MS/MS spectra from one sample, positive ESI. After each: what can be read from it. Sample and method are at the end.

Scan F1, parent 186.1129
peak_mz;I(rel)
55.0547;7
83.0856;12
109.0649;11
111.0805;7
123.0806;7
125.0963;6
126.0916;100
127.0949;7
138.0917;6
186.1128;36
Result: Ion C9H16NO3+, likely [M+H]+ of C9H15NO3; structure open. RT 2.6 min.
Fragment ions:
55.0547: C4H7+
83.0856: C6H11+
109.0649: C7H9O+ (C2H7NO2 lost)
111.0805: C7H11O+ (C2H5NO2 lost)
123.0806: C8H11O+ (CH5NO2 lost)
125.0963: C8H13O+ (CH3NO2 lost)
126.0916: C7H12NO+ (C2H4O2 lost)
138.0917: C8H12NO+ (CH4O2 lost)
186.1128: C9H16NO3+ precursor

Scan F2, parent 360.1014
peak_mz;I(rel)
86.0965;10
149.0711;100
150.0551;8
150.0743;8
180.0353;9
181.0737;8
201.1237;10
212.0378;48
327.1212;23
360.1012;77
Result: Level 3: C17H17N3O4S | [M+H]+ | Omeprazole sulfide 5-carboxylic acid or isomer | COc1ccc2[nH]c(SCc3ncc(C(=O)O)c(OC)c3C)nc2c1. RT 2.6 min.
Fragment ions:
149.0711: C8H9N2O+
150.0551: C8H8NO2+
212.0378: C9H10NO3S+
327.1212: C17H17N3O4+•
360.1012: C17H18N3O4S+ precursor

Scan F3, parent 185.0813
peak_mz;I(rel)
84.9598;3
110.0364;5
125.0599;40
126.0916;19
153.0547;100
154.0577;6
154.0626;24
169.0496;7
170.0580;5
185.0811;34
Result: Ion C9H13O4+, likely [M+H]+ of C9H12O4; structure open. RT 2.6 min.
Fragment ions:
125.0599: C7H9O2+ (C2H4O2 lost)
153.0547: C8H9O3+ (CH4O lost)
154.0626: C8H10O3+•
169.0496: C8H9O4+ (CH4 lost)
185.0811: C9H13O4+ precursor
Candidates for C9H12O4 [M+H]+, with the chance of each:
2,4,5-trimethoxyphenol, COc1cc(OC)c(OC)cc1O, p=20%
3,4,5-Trimethoxyphenol, COc1cc(O)cc(OC)c1OC, p=8%
other, p=72%

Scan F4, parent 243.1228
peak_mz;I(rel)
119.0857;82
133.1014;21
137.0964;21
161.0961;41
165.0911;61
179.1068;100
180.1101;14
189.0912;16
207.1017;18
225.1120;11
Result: Composition C12H19O5+; not identified further. RT 2.6 min.
Fragment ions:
119.0857: C9H11+
133.1014: C10H13+
137.0964: C9H13O+
161.0961: C11H13O+ (CH6O4 lost)
165.0911: C10H13O2+ (C2H6O3 lost)
179.1068: C11H15O2+ (CH2O2 + H2O lost)
189.0912: C12H13O2+ (3 H2O lost)
207.1017: C12H15O3+ (2 H2O lost)
225.1120: C12H17O4+ (H2O lost)

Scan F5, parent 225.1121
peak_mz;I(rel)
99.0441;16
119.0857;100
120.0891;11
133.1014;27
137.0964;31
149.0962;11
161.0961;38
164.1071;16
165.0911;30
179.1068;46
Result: Composition C12H17O4+; not identified further. RT 2.7 min.
Fragment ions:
99.0441: C5H7O2+
119.0857: C9H11+
133.1014: C10H13+ (C2H4O4 lost)
137.0964: C9H13O+ (C3H4O3 lost)
149.0962: C10H13O+ (C2H4O3 lost)
161.0961: C11H13O+ (CH2O2 + H2O lost)
165.0911: C10H13O2+ (C2H4O2 lost)
179.1068: C11H15O2+ (CH2O2 lost)

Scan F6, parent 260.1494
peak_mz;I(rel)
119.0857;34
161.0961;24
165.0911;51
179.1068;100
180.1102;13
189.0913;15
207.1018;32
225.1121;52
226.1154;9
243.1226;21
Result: Composition C12H22NO5+; not identified further. RT 2.7 min.
Fragment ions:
119.0857: C9H11+
161.0961: C11H13O+ (CH9NO4 lost)
165.0911: C10H13O2+ (C2H9NO3 lost)
179.1068: C11H15O2+ (CH7NO3 lost)
189.0913: C12H13O2+ (H9NO3 lost)
207.1018: C12H15O3+ (2 H2O + NH3 lost)
225.1121: C12H17O4+ (H2O + NH3 lost)
243.1226: C12H19O5+ (NH3 lost)

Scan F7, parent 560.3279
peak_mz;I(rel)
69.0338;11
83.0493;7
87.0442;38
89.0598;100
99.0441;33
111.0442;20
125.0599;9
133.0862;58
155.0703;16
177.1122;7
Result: Ion C24H50NO13+, likely [M+NH4]+ of C24H46O13; structure open. RT 2.7 min.
Fragment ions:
69.0338: C4H5O+
83.0493: C5H7O+
87.0442: C4H7O2+
89.0598: C4H9O2+
99.0441: C5H7O2+
111.0442: C6H7O2+
125.0599: C7H9O2+
133.0862: C6H13O3+
155.0703: C8H11O3+
177.1122: C8H17O4+

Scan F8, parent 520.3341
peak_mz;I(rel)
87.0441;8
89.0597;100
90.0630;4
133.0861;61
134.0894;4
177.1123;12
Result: Putatively undecaethylene glycol (C22H46O12, [M+NH4]+): OCCOCCOCCOCCOCCOCCOCCOCCOCCOCCOCCO Regioisomers cannot be ruled out by MS2. Belongs to Organooxygen compounds. RT 2.7 min.
Fragment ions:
87.0441: C4H7O2+
89.0597: C4H9O2+ from *CCOCCO
133.0861: C6H13O3+ from *CCOCCOCCO
177.1123: C8H17O4+ from *CCOCCOCCOCCO

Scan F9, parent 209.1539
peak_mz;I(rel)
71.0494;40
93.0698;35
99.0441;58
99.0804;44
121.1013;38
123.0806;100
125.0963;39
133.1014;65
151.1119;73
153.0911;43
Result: Composition C13H21O2+; not identified further. RT 2.7 min.
Fragment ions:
71.0494: C4H7O+
93.0698: C7H9+
99.0441: C5H7O2+
99.0804: C6H11O+
121.1013: C9H13+ (C4H8O2 lost)
123.0806: C8H11O+ (C5H10O lost)
125.0963: C8H13O+ (C5H8O lost)
133.1014: C10H13+ (C3H8O2 lost)
151.1119: C10H15O+ (C3H6O lost)
153.0911: C9H13O2+ (C4H8 lost)

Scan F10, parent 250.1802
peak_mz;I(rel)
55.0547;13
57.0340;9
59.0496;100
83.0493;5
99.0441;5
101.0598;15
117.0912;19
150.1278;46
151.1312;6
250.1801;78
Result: Composition C15H24NO2+; not identified further. RT 2.7 min.
Fragment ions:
55.0547: C4H7+
57.0340: C3H5O+
59.0496: C3H7O+
83.0493: C5H7O+
99.0441: C5H7O2+
101.0598: C5H9O2+
117.0912: C6H13O2+
150.1278: C10H16N+
250.1801: C15H24NO2+ precursor

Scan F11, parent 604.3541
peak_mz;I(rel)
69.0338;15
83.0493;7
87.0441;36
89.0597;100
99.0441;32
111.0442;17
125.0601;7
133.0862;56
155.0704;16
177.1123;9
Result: Ion C26H54NO14+, likely [M+NH4]+ of C26H50O14; structure open. RT 2.7 min.
Fragment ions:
69.0338: C4H5O+
83.0493: C5H7O+
87.0441: C4H7O2+
89.0597: C4H9O2+
99.0441: C5H7O2+
111.0442: C6H7O2+
125.0601: C7H9O2+
133.0862: C6H13O3+
155.0704: C8H11O3+
177.1123: C8H17O4+

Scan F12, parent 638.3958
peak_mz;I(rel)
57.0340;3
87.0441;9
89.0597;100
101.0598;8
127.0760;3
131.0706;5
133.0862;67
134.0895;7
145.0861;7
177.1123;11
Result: Ion C27H60NO15+, likely [M+NH4]+ of C27H56O15; structure open. Class: Glycerolipids. RT 2.7 min.
Fragment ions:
87.0441: C4H7O2+
89.0597: C4H9O2+
101.0598: C5H9O2+
131.0706: C6H11O3+
133.0862: C6H13O3+
145.0861: C7H13O3+
177.1123: C8H17O4+
Candidates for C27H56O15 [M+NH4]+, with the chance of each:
OCCOCCOCCOCCOCCOCCOCCOCCOCCOCCOCCOCOCCOCCO, p=11%
OCCOCCOCCOCCOCCOCCOCC(O)COCCOCCOCCOCCOCCOCCO (in silico), p=10%
other, p=79%

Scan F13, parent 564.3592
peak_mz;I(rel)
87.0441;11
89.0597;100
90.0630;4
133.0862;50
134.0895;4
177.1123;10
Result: Tentative: dodecaethylene glycol (C24H50O13, [M+NH4]+), OCCOCCOCCOCCOCCOCCOCCOCCOCCOCCOCCOCCO, or a close isomer. RT 2.7 min.
Fragment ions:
87.0441: C4H7O2+
89.0597: C4H9O2+
133.0862: C6H13O3+
177.1123: C8H17O4+

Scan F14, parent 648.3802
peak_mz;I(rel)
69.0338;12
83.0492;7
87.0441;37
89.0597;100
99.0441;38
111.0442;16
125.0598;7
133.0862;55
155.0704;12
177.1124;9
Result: Ion C28H58NO15+, likely [M+NH4]+ of C28H54O15; structure open. RT 2.8 min.
Fragment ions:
69.0338: C4H5O+
83.0492: C5H7O+
87.0441: C4H7O2+
89.0597: C4H9O2+
99.0441: C5H7O2+
111.0442: C6H7O2+
125.0598: C7H9O2+
133.0862: C6H13O3+
155.0704: C8H11O3+
177.1124: C8H17O4+
Candidates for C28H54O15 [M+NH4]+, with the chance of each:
OCCOCCOCCOCCOCCOCCOC1COC2C(OCCOCCOCCOCCOCCO)COC12 (in silico), p=14%
other, p=86%

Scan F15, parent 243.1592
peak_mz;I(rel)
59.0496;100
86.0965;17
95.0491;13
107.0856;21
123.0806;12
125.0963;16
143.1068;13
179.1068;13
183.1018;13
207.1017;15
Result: Level 4: C13H23O4+. RT 2.8 min.
Fragment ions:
59.0496: C3H7O+
95.0491: C6H7O+
107.0856: C8H11+
123.0806: C8H11O+
125.0963: C8H13O+
143.1068: C8H15O2+
179.1068: C11H15O2+ (C2H8O2 lost)
183.1018: C10H15O3+ (C3H8O lost)

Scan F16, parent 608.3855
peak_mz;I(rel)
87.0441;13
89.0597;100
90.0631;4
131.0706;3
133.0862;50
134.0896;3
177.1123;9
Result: [M+NH4]+ of C26H54O14. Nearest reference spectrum HO-PEG13-OH, OCCOCCOCCOCCOCCOCCOCCOCCOCCOCCOCCOCCOCCO; the fit is partial, so an isomer is as likely. RT 2.8 min.
Fragment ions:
87.0441: C4H7O2+
89.0597: C4H9O2+
133.0862: C6H13O3+
177.1123: C8H17O4+

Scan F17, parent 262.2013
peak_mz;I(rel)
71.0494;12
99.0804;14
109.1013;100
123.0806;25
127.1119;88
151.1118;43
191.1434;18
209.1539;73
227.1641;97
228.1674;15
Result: Ion C13H28NO4+, likely [M+NH4]+ of C13H24O4; structure open. RT 2.8 min.
Fragment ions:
71.0494: C4H7O+
99.0804: C6H11O+
109.1013: C8H13+
123.0806: C8H11O+
127.1119: C8H15O+
151.1118: C10H15O+
191.1434: C13H19O+ (H9NO3 lost)
209.1539: C13H21O2+ (2 H2O + NH3 lost)
227.1641: C13H23O3+ (H2O + NH3 lost)
Candidates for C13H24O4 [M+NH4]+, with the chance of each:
CC(=O)CCC(O)C1(C)CCC(C(C)(C)O)O1, p=11%
other, p=89%

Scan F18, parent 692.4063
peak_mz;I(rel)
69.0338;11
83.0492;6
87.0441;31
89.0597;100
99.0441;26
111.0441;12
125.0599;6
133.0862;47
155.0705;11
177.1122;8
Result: Ion C30H62NO16+, likely [M+NH4]+ of C30H58O16; structure open. RT 2.8 min.
Fragment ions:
69.0338: C4H5O+
83.0492: C5H7O+
87.0441: C4H7O2+
89.0597: C4H9O2+
99.0441: C5H7O2+
111.0441: C6H7O2+
125.0599: C7H9O2+
133.0862: C6H13O3+
155.0705: C8H11O3+
177.1122: C8H17O4+

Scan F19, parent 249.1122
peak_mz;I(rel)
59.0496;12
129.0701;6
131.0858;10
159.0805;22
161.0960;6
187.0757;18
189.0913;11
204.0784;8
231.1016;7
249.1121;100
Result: Composition C14H17O4+; not identified further. RT 2.9 min.
Fragment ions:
59.0496: C3H7O+
129.0701: C10H9+
131.0858: C10H11+
159.0805: C11H11O+ (C3H6O3 lost)
161.0960: C11H13O+ (C3H4O3 lost)
187.0757: C12H11O2+ (C2H6O2 lost)
189.0913: C12H13O2+ (C2H4O2 lost)
204.0784: C12H12O3+•
231.1016: C14H15O3+ (H2O lost)
249.1121: C14H17O4+ precursor

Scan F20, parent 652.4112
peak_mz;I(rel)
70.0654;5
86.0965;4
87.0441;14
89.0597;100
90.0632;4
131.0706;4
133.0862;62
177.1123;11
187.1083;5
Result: [M+NH4]+ of C28H58O15. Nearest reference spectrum HO-PEG14-OH, OCCOCCOCCOCCOCCOCCOCCOCCOCCOCCOCCOCCOCCOCCO; the fit is partial, so an isomer is as likely. RT 2.9 min.
Fragment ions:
87.0441: C4H7O2+
89.0597: C4H9O2+
131.0706: C6H11O3+
133.0862: C6H13O3+
177.1123: C8H17O4+

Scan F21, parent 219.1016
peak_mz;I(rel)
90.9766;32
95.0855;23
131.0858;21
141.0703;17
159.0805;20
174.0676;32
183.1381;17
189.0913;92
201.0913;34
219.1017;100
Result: Composition C13H15O3+; not identified further. RT 2.9 min.
Fragment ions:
95.0855: C7H11+
131.0858: C10H11+ (C3H4O3 lost)
141.0703: C11H9+ (C2H6O3 lost)
159.0805: C11H11O+ (C2H4O2 lost)
174.0676: C11H10O2+•
189.0913: C12H13O2+ (CH2O lost)
201.0913: C13H13O2+ (H2O lost)
219.1017: C13H15O3+ precursor

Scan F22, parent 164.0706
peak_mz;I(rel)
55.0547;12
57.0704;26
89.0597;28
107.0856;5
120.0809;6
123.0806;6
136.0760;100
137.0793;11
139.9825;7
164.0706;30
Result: Composition C9H10NO2+; not identified further. RT 2.9 min.
Fragment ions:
55.0547: C4H7+
120.0809: C8H10N+ (CO2 lost)
136.0760: C8H10NO+ (CO lost)
164.0706: C9H10NO2+ precursor
Candidates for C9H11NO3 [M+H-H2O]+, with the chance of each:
Tyrosine, NC(Cc1ccc(O)cc1)C(=O)O, p=15%
other, p=85%

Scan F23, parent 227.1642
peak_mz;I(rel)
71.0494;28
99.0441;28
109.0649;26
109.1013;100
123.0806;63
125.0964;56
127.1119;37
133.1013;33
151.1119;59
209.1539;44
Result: Composition C13H23O3+; not identified further. RT 2.9 min.
Fragment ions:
71.0494: C4H7O+
99.0441: C5H7O2+
109.0649: C7H9O+
109.1013: C8H13+
123.0806: C8H11O+
125.0964: C8H13O+
127.1119: C8H15O+
133.1013: C10H13+ (C3H10O3 lost)
151.1119: C10H15O+ (C3H8O2 lost)
209.1539: C13H21O2+ (H2O lost)

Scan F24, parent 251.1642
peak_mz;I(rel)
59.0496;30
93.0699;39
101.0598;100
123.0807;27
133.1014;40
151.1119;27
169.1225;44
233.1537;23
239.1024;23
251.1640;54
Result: Composition C15H23O3+; not identified further. RT 3.0 min.
Fragment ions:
59.0496: C3H7O+
93.0699: C7H9+
101.0598: C5H9O2+
123.0807: C8H11O+
133.1014: C10H13+
151.1119: C10H15O+
169.1225: C10H17O2+ (C5H6O lost)
233.1537: C15H21O2+ (H2O lost)
251.1640: C15H23O3+ precursor

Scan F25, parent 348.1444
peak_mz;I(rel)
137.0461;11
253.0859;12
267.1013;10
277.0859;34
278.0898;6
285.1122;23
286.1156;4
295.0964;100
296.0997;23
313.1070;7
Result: Ion C18H22NO6+, likely [M+NH4]+ of C18H18O6; structure open. RT 3.0 min.
Fragment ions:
253.0859: C16H13O3+ (C2H9NO3 lost)
267.1013: C17H15O3+ (CH7NO3 lost)
277.0859: C18H13O3+ (H9NO3 lost)
285.1122: C17H17O4+ (CH5NO2 lost)
295.0964: C18H15O4+ (2 H2O + NH3 lost)
313.1070: C18H17O5+ (H2O + NH3 lost)
Candidates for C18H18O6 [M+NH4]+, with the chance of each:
O=C(O)CCc1ccc(Oc2cc(CCC(=O)O)ccc2O)cc1, p=9%
O=C(O)CCc1ccc(O)c(-c2cc(CCC(=O)O)ccc2O)c1, p=8%
O=C(O)CC(c1cccc(O)c1)C(CC(=O)O)c1cccc(O)c1 (in silico), p=3%
other, p=80%

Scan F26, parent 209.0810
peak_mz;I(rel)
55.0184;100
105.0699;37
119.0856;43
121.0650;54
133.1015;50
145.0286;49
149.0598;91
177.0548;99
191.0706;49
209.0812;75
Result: Composition C11H13O4+; not identified further. RT 3.0 min.
Fragment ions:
55.0184: C3H3O+
105.0699: C8H9+
119.0856: C9H11+ (C2H2O4 lost)
121.0650: C8H9O+ (C3H4O3 lost)
145.0286: C9H5O2+ (C2H8O2 lost)
149.0598: C9H9O2+ (C2H4O2 lost)
177.0548: C10H9O3+ (CH4O lost)
191.0706: C11H11O3+ (H2O lost)
209.0812: C11H13O4+ precursor

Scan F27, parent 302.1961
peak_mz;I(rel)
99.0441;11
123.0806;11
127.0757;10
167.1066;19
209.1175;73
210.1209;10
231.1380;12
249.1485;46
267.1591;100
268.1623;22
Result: Ion C15H28NO5+, likely [M+NH4]+ of C15H24O5; structure open. RT 3.0 min.
Fragment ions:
99.0441: C5H7O2+
123.0806: C8H11O+
127.0757: C7H11O2+
167.1066: C10H15O2+
209.1175: C12H17O3+ (C3H11NO2 lost)
231.1380: C15H19O2+ (H9NO3 lost)
249.1485: C15H21O3+ (2 H2O + NH3 lost)
267.1591: C15H23O4+ (H2O + NH3 lost)

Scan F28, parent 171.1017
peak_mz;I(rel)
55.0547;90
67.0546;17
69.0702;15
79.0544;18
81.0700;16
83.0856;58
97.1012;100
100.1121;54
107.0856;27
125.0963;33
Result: Ion C9H15O3+, likely [M+H]+ of C9H14O3; structure open. RT 3.0 min.
Fragment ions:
55.0547: C4H7+
67.0546: C5H7+
69.0702: C5H9+
79.0544: C6H7+ (C3H8O3 lost)
81.0700: C6H9+ (C3H6O3 lost)
83.0856: C6H11+ (C3H4O3 lost)
97.1012: C7H13+ (C2H2O3 lost)
107.0856: C8H11+ (CH2O2 + H2O lost)
125.0963: C8H13O+ (CH2O2 lost)

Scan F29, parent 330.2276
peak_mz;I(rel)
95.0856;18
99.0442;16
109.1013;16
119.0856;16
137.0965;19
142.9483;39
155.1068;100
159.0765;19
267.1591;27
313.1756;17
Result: Ion C17H32NO5+, likely [M+NH4]+ of C17H28O5; structure open. RT 3.1 min.
Fragment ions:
95.0856: C7H11+
99.0442: C5H7O2+
109.1013: C8H13+
119.0856: C9H11+
137.0965: C9H13O+
155.1068: C9H15O2+
267.1591: C15H23O4+ (C2H9NO lost)

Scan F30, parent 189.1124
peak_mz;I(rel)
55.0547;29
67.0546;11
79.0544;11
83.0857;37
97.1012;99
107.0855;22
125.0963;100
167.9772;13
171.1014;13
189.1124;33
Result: Azelaic acid, C9H16O4, [M+H]+, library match (level 2). SMILES O=C(O)CCCCCCCC(=O)O Shorthand FA 9:1;O2. RT 3.1 min.
Fragment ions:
55.0547: C4H7+
67.0546: C5H7+
79.0544: C6H7+
83.0857: C6H11+
97.1012: C7H13+ (C2H4O4 lost)
107.0855: C8H11+ (CH6O4 lost)
125.0963: C8H13O+ (CH2O2 + H2O lost)
171.1014: C9H15O3+ (H2O lost)
189.1124: C9H17O4+ precursor

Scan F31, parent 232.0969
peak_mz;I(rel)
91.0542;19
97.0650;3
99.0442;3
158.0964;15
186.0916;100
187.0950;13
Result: Ion C13H14NO3+, likely [M+H]+ of C13H13NO3; structure open. RT 3.1 min.
Fragment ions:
91.0542: C7H7+
158.0964: C11H12N+ (C2H2O3 lost)
186.0916: C12H12NO+ (CH2O2 lost)

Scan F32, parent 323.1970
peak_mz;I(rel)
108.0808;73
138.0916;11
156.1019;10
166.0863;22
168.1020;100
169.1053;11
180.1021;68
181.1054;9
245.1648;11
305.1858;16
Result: Tentative composition C17H27N2O4+. RT 3.1 min.
Fragment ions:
108.0808: C7H10N+
138.0916: C8H12NO+
156.1019: C8H14NO2+
166.0863: C9H12NO2+
168.1020: C9H14NO2+
180.1021: C10H14NO2+
245.1648: C15H21N2O+ (C2H6O3 lost)
305.1858: C17H25N2O3+ (H2O lost)

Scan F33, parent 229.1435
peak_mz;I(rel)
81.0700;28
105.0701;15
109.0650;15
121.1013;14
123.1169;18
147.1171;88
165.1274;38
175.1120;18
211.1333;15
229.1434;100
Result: Level 3: C12H20O4 | [M+H]+ | FA 12:2;O2 or isomer. RT 3.1 min.
Fragment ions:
81.0700: C6H9+
105.0701: C8H9+
109.0650: C7H9O+
121.1013: C9H13+
123.1169: C9H15+
147.1171: C11H15+ (CH6O4 lost)
165.1274: C11H17O+ (CH2O2 + H2O lost)
175.1120: C12H15O+ (3 H2O lost)
229.1434: C12H21O4+ precursor

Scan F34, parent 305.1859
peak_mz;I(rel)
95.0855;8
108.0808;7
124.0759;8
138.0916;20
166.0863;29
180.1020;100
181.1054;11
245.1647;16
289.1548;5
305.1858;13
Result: Composition C17H25N2O3+; not identified further. RT 3.2 min.
Fragment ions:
95.0855: C7H11+
108.0808: C7H10N+
124.0759: C7H10NO+
138.0916: C8H12NO+
166.0863: C9H12NO2+
180.1020: C10H14NO2+
245.1647: C15H21N2O+ (C2H4O2 lost)
289.1548: C16H21N2O3+ (CH4 lost)
305.1858: C17H25N2O3+ precursor

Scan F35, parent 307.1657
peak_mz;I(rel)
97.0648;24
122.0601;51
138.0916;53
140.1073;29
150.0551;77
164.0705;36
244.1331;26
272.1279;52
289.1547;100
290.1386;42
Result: Composition C16H23N2O4+; not identified further. RT 3.2 min.
Fragment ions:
97.0648: C6H9O+
122.0601: C7H8NO+
138.0916: C8H12NO+
140.1073: C8H14NO+
150.0551: C8H8NO2+
164.0705: C9H10NO2+
244.1331: C15H18NO2+ (CH5NO2 lost)
272.1279: C16H18NO3+ (H2O + NH3 lost)
289.1547: C16H21N2O3+ (H2O lost)
290.1386: C16H20NO4+ (NH3 lost)

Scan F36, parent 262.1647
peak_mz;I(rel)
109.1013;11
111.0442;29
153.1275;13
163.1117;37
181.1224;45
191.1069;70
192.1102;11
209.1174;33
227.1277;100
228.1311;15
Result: Ion C12H24NO5+, likely [M+NH4]+ of C12H20O5; structure open. RT 3.2 min.
Fragment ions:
109.1013: C8H13+
111.0442: C6H7O2+
153.1275: C10H17O+
163.1117: C11H15O+ (CH9NO4 lost)
181.1224: C11H17O2+ (CH7NO3 lost)
191.1069: C12H15O2+ (H9NO3 lost)
209.1174: C12H17O3+ (2 H2O + NH3 lost)
227.1277: C12H19O4+ (H2O + NH3 lost)
Candidates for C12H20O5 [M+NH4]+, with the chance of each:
4-Oxododecanedioic acid, O=C(O)CCCCCCCC(=O)CCC(=O)O, p=30%
6-Oxododecanedioic acid, O=C(O)CCCCCC(=O)CCCCC(=O)O, p=4%
other, p=66%

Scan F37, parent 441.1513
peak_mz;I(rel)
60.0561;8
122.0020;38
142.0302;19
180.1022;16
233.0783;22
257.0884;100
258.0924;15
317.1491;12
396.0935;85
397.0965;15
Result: Not annotated. RT 3.3 min.

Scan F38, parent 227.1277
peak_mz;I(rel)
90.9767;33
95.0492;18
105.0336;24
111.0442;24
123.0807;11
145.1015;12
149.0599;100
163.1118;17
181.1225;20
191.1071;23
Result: Composition C12H19O4+; not identified further. Possibly formed in the source. RT 3.3 min.
Fragment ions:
95.0492: C6H7O+
105.0336: C7H5O+
111.0442: C6H7O2+
123.0807: C8H11O+
145.1015: C11H13+ (CH6O4 lost)
149.0599: C9H9O2+ (C3H10O2 lost)
163.1118: C11H15O+ (CH2O2 + H2O lost)
181.1225: C11H17O2+ (CH2O2 lost)
191.1071: C12H15O2+ (2 H2O lost)
